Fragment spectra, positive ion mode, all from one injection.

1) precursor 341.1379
85.028 (3) 105.070 (9)[C8H9+] 133.065 (11)[C9H9O+] 137.060 (100)[C8H9O2+] 138.063 (8) 147.044 (4)[C9H7O2+] 161.060 (40)[C10H9O2+] 162.063 (5) 172.052 (4) 175.076 (30)[C11H11O2+] 176.079 (4) 187.076 (35)[C12H11O2+] 188.079 (5) 189.091 (4)[C12H13O2+] 217.086 (7)[C13H13O3+] 219.081 (6)[C16H11O+] 231.080 (4) 247.075 (5)[C17H11O2+ loss of C3H10O3] 251.107 (16)[C17H15O2+ loss of C3H6O3] 263.106 (5)[C18H15O2+ loss of C2H6O3] 279.101 (15)[C18H15O3+ loss of C2H6O2] 280.106 (4) 291.101 (14)[C19H15O3+ loss of CH6O2] 292.106 (4) 309.111 (7)[C19H17O4+ loss of CH4O] 311.127 (15)[C19H19O4+ loss of CH2O] 323.128 (10)[C20H19O4+ loss of H2O] 341.136 (10)[C20H21O5+ precursor]
-> Ion formula C20H21O5+; adduct and structure open. RT = 2.5 min

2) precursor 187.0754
55.935 (1) 56.965 (1) 67.055 (1)[C5H7+] 81.070 (1) 84.045 (1) 84.960 (1) 88.022 (1) 95.086 (1) 109.101 (1) 119.975 (1) 123.081 (2) 128.951 (1) 144.057 (4)[C10H8O+•] 159.080 (1)[C11H11O+ loss of CO] 163.940 (1) 172.052 (12)[C11H8O2+•] 173.056 (1) 181.951 (1) 187.076 (100)[C12H11O2+ precursor]
-> Ion formula C12H11O2+; adduct and structure open. RT = 2.5 min

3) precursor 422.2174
69.034 (12)[C4H5O+] 107.049 (12)[C7H7O+] 125.060 (14)[C7H9O2+] 131.049 (32)[C9H7O+] 133.065 (27)[C9H9O+] 137.060 (97)[C8H9O2+] 151.039 (30)[C8H7O3+] 151.075 (14)[C9H11O2+] 153.055 (12)[C8H9O3+] 161.060 (100)[C10H9O2+] 165.055 (11)[C9H9O3+] 165.092 (12)[C10H13O2+] 167.070 (41)[C9H11O3+] 169.013 (49)[C7H5O5+] 175.076 (26)[C11H11O2+] 177.055 (24)[C10H9O3+] 181.050 (93)[C9H9O4+] 187.076 (45)[C12H11O2+] 189.091 (14)[C12H13O2+] 193.086 (74)[C11H13O3+] 207.102 (12)[C12H15O3+] 215.068 (47) 217.086 (15)[C13H13O3+] 233.081 (15)[C13H13O4+] 323.127 (30)[C20H19O4+ loss of C2H13NO3] 341.139 (25)[C20H21O5+ loss of C2H11NO2] 347.113 (38) 349.055 (74)
-> Likely formula C22H28O7 ([M+NH4]+, ion C22H32NO7+). RT = 2.5 min

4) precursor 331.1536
91.054 (8)[C7H7+] 119.049 (11)[C8H7O+] 129.070 (6)[C10H9+] 137.060 (53)[C8H9O2+] 138.063 (5) 149.060 (14)[C9H9O2+] 151.075 (100)[C9H11O2+] 152.079 (10) 157.065 (10)[C11H9O+] 161.060 (7)[C10H9O2+] 163.075 (23)[C10H11O2+] 165.091 (5)[C10H13O2+] 189.091 (32)[C12H13O2+] 195.081 (13)[C14H11O+] 221.061 (5) 221.096 (6)[C16H13O+] 223.076 (9) 225.091 (6)[C15H13O2+] 227.107 (31)[C15H15O2+] 228.110 (6) 253.086 (11)[C16H13O3+ loss of C3H10O2] 253.122 (14)[C17H17O2+ loss of C2H6O3] 255.102 (28)[C16H15O3+ loss of C3H8O2] 256.105 (6) 285.112 (16)[C17H17O4+ loss of C2H6O] 287.127 (32)[C17H19O4+ loss of C2H4O] 288.131 (7) 313.143 (8)[C19H21O4+ loss of H2O]
-> Ion formula C19H23O5+; adduct and structure open. RT = 2.5 min

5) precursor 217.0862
111.044 (5) 129.070 (10)[C10H9+ loss of C3H4O3] 131.086 (2)[C10H11+ loss of C3H2O3] 143.086 (2) 155.070 (6) 156.057 (3) 157.065 (11)[C11H9O+ loss of C2H4O2] 158.072 (2) 171.081 (3) 172.052 (3) 173.081 (6) 174.068 (19)[C11H10O2+•] 175.073 (4) 185.060 (2)[C12H9O2+ loss of CH4O] 187.076 (100)[C12H11O2+ loss of CH2O] 188.079 (14) 189.091 (58)[C12H13O2+ loss of CO] 190.094 (9) 199.075 (6) 202.062 (2) 217.086 (24)[C13H13O3+ precursor]
-> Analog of 3-Phenoxyphenol (Oc1cccc(Oc2ccccc2)c1); mass difference +30.0106, +CH2O. So [M+H]+ of C13H12O3. The scaffold is a hypothesis. May be an in-source fragment of scan 3. RT = 2.5 min

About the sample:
Mass spectrometer: Q Exactive
Preparation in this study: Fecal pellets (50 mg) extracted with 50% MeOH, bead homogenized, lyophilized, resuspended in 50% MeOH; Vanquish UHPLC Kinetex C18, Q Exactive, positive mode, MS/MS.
Material: bedding
Run type: medium control
Data set: ONR RatStudy
Keywords: Sleep Deprivation
Repository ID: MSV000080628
